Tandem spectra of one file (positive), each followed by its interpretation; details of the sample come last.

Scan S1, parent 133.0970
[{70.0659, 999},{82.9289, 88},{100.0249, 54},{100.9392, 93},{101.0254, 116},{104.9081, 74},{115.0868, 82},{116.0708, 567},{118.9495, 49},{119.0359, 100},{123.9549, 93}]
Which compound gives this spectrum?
The ion is C5H13N2O2+. This ion alone may not settle the call. Elutes at 1.6 min.

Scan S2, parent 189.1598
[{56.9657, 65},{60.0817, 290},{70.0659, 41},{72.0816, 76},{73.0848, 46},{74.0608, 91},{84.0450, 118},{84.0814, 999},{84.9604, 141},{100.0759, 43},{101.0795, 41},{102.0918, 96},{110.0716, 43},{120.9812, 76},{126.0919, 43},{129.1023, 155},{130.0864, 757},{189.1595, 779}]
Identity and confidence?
The ion is C9H21N2O2+. Likely class: Carboxylic acids and derivatives. Elutes at 1.6 min.

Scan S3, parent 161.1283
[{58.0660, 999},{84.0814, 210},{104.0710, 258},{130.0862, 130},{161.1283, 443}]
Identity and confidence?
The ion is C7H17N2O2+. Likely class: Carboxylic acids and derivatives. Elutes at 1.7 min.

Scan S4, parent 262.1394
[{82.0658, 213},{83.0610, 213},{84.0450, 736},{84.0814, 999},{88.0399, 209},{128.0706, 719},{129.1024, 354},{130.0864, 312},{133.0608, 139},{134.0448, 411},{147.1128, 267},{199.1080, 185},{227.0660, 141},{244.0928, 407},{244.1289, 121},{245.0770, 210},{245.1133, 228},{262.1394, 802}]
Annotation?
Ion C10H20N3O5+, likely [M+H]+ of C10H19N3O5; structure open. Elutes at 1.8 min.

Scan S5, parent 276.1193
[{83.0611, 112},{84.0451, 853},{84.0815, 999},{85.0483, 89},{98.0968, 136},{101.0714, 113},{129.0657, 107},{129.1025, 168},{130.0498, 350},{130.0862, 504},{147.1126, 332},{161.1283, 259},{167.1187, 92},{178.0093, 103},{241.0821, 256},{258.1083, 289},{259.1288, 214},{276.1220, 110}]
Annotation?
Ion C10H18N3O6+, likely [M+H]+ of C10H17N3O6; structure open. Likely class: Carboxylic acids and derivatives. Elutes at 1.8 min.
Possible structures for C10H17N3O6 [M+H]+ (probability): 0.10 Gln-Glu, NC(=O)CCC(N)C(=O)NC(CCC(=O)O)C(=O)O; 0.90 none of these

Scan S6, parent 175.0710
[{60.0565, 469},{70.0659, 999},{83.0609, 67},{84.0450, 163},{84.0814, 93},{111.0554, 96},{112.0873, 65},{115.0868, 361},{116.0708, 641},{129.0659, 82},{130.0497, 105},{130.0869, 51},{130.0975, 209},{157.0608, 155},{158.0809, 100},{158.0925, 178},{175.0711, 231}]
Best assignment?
The ion is C6H11N2O4+. Likely class: Carboxylic acids and derivatives. Elutes at 1.8 min.

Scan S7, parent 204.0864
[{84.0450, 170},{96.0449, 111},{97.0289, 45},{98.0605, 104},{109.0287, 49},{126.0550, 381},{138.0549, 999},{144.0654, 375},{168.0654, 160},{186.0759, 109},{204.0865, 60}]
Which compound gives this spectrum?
The ion is C8H14NO5+. Likely class: Organooxygen compounds. Elutes at 1.9 min.

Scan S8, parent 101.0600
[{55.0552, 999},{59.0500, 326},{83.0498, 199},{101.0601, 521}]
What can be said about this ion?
Ion C5H9O2+, likely [M+H]+ of C5H8O2; structure open. Elutes at 1.9 min.
Possible structures for C5H8O2 [M+H]+ (probability): 0.33 5-valerolactone, O=C1CCCCO1; 0.05 Gamma-Valerolactone, CC1CCC(=O)O1; 0.62 none of these

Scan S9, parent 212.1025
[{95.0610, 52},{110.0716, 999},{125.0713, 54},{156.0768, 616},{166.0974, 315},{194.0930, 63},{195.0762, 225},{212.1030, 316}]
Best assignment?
Ion C9H14N3O3+, likely [M+H]+ of C9H13N3O3; structure open. Likely class: Carboxylic acids and derivatives. Elutes at 2.1 min.

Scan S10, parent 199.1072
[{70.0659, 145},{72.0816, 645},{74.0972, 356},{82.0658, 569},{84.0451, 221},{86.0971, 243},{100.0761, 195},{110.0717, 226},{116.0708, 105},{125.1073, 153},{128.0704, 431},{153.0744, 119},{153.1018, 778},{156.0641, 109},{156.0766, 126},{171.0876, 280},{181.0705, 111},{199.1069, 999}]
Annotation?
The ion is C9H15N2O3+. Likely class: Carboxylic acids and derivatives. Elutes at 2.3 min.

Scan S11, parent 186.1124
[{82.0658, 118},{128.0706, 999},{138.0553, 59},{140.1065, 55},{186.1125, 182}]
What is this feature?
The ion is C9H16NO3+. Likely class: Carboxylic acids and derivatives. Elutes at 2.4 min.

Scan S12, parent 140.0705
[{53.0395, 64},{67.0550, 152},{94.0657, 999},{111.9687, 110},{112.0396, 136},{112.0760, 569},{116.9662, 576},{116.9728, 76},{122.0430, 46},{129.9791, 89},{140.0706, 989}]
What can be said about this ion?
The ion is C7H10NO2+. Elutes at 2.5 min.

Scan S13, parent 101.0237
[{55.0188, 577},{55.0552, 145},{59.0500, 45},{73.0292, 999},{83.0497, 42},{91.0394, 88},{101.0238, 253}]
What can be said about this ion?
The ion is C4H5O3+. Elutes at 2.8 min.
Possible structures for C4H6O4 [M+H-H2O]+ (probability): 0.30 Succinic acid, O=C(O)CCC(=O)O; 0.06 Methylmalonic acid, CC(C(=O)O)C(=O)O; 0.64 none of these

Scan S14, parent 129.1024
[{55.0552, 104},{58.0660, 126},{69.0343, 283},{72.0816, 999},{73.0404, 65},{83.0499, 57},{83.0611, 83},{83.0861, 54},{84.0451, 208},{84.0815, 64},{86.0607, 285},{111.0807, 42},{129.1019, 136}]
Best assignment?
The ion is C6H13N2O+. Likely class: Carboxylic acids and derivatives. Possibly formed in the source. Elutes at 2.8 min.

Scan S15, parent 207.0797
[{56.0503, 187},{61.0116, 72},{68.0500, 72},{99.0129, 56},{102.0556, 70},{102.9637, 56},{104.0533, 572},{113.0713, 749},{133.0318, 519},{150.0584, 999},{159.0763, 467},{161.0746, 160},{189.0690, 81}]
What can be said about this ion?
Neutral formula C7H14N2O3S ([M+H]+); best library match Glycyl-dl-methionine, SMILES CSCCC(NC(=O)CN)C(=O)O. (Organic acids and derivatives / Carboxylic acids and derivatives). Elutes at 3.0 min.

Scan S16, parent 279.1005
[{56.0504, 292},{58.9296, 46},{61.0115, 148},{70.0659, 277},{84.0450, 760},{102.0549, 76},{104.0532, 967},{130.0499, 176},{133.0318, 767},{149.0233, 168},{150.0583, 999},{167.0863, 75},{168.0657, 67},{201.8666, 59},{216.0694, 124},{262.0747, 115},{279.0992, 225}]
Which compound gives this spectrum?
Level 2: gamma-Glutamylmethionine | C10H18N2O5S | [M+H]+ | CSCCC(NC(=O)CCC(N)C(=O)O)C(=O)O. Compound class: Organic acids and derivatives / Carboxylic acids and derivatives. Elutes at 4.0 min.

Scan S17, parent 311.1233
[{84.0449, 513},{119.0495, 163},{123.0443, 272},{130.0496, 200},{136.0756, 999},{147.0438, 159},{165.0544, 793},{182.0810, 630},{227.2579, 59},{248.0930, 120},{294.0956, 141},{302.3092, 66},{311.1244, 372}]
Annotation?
Glutamyltyrosine, C14H18N2O6, [M+H]+, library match (level 2). SMILES NC(CCC(O)=NC(Cc1ccc(O)cc1)C(=O)O)C(=O)O Stereochemistry is not determined. Compound class: Organic acids and derivatives > Carboxylic acids and derivatives. Elutes at 4.2 min.

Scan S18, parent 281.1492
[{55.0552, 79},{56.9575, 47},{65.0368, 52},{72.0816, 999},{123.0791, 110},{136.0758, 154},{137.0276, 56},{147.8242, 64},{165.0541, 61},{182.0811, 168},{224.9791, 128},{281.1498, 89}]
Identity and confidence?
Neutral formula C14H20N2O4 ([M+H]+); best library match Val-Tyr, SMILES CC(C)C(N)C(=O)NC(Cc1ccc(O)cc1)C(=O)O. Class: Organic acids and derivatives / Carboxylic acids and derivatives. Elutes at 4.3 min.

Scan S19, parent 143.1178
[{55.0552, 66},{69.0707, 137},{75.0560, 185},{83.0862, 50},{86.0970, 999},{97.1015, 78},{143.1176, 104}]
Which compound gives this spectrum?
The ion is C7H15N2O+. Possibly formed in the source. Elutes at 4.4 min.

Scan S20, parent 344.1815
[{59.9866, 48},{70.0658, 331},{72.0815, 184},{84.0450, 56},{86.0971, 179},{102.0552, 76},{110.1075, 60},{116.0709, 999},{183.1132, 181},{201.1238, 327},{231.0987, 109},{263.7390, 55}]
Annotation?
Ion C15H26N3O6+, likely [M+H]+ of C15H25N3O6; structure open. Likely class: Carboxylic acids and derivatives. Elutes at 4.8 min.
Possible structures for C15H25N3O6 [M+H]+ (probability): 0.38 Val-Glu-Pro, CC(C)C(N)C(=O)NC(CCC(=O)O)C(=O)N1CCCC1C(=O)O; 0.11 Glu-Val-Pro, CC(C)C(NC(=O)C(N)CCC(=O)O)C(=O)N1CCCC1C(=O)O; 0.51 none of these

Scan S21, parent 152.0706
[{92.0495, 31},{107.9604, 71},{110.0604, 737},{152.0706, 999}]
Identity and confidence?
The ion is C8H10NO2+. Elutes at 5.2 min.

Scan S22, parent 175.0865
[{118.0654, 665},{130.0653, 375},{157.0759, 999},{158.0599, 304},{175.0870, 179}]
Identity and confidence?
Ion C10H11N2O+, likely [M+H]+ of C10H10N2O; structure open. Elutes at 5.7 min.
Possible structures for C10H10N2O [M+H]+ (probability): 0.33 2-amino-1-(1H-indol-3-yl)ethanone, NCC(=O)c1c[nH]c2ccccc12; 0.67 none of these

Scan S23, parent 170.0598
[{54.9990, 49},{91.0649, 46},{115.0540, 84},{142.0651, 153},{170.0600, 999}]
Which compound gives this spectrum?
The ion is C11H8NO+. Elutes at 5.7 min.
Possible structures for C11H9NO2 [M+H-H2O]+ (probability): 0.30 Indoleacrylic acid, O=C(O)C=Cc1c[nH]c2ccccc12; 0.70 none of these

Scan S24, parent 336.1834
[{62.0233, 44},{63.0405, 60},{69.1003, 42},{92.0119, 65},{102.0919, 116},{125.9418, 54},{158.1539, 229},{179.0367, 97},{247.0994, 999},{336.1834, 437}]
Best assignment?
Hydroxychloroquine, CCN(CCO)CCCC(C)Nc1ccnc2cc(Cl)ccc12; C18H26ClN3O, [M+H]+. No standard was run. Likely class: Quinolines and derivatives. Elutes at 6.2 min.
Possible structures for C18H26ClN3O [M+H]+ (probability): 0.96 Hydroxychloroquine, CCN(CCO)CCCC(C)Nc1ccnc2cc(Cl)ccc12; 0.04 none of these

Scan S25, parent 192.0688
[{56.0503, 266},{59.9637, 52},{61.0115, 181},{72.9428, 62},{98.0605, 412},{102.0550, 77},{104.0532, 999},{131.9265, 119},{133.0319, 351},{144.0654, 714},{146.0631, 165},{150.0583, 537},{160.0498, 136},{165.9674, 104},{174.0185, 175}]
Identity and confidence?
Putatively N-acetyl-dl-methionine (C7H13NO3S, [M+H]+): N(=C(C)O)C(CCSC)C(=O)O The spectrum does not separate it from CCCC(=O)NC(CS)C(=O)O. (Organic acids and derivatives / Carboxylic acids and derivatives). Elutes at 6.5 min.

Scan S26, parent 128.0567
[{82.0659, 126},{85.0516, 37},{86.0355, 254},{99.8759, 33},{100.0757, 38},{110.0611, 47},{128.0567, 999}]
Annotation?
Ion C3H6N5O+, likely [M+H]+ of C3H5N5O; structure open. Likely class: Triazines. Elutes at 6.6 min.
Possible structures for C3H5N5O [M+H]+ (probability): 0.42 Ammeline, Nc1nc(N)nc(O)n1; 0.58 none of these

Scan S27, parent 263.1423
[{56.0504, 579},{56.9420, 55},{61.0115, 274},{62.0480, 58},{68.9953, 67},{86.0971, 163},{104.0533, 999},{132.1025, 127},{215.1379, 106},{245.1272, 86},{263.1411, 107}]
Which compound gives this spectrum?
Ion C11H23N2O3S+, likely [M+H]+ of C11H22N2O3S; structure open. Likely class: Carboxylic acids and derivatives. Elutes at 6.8 min.
Possible structures for C11H22N2O3S [M+H]+ (probability): 0.30 methionylisoleucine, CCC(C)C(NC(=O)C(N)CCSC)C(=O)O; 0.17 Met-Leu, CSCCC(N)C(=O)NC(CC(C)C)C(=O)O; 0.53 none of these

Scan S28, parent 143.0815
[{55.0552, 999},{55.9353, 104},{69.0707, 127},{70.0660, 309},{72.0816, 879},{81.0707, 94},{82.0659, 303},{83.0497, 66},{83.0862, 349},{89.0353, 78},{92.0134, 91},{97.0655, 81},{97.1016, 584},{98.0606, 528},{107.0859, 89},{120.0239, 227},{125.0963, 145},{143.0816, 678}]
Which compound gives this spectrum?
The ion is C6H11N2O2+. Elutes at 6.9 min.

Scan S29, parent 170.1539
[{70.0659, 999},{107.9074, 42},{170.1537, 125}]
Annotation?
Ion C10H20NO+, likely [M+H]+ of C10H19NO; structure open. Elutes at 7.2 min.

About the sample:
Instrument: Q Exactive
Study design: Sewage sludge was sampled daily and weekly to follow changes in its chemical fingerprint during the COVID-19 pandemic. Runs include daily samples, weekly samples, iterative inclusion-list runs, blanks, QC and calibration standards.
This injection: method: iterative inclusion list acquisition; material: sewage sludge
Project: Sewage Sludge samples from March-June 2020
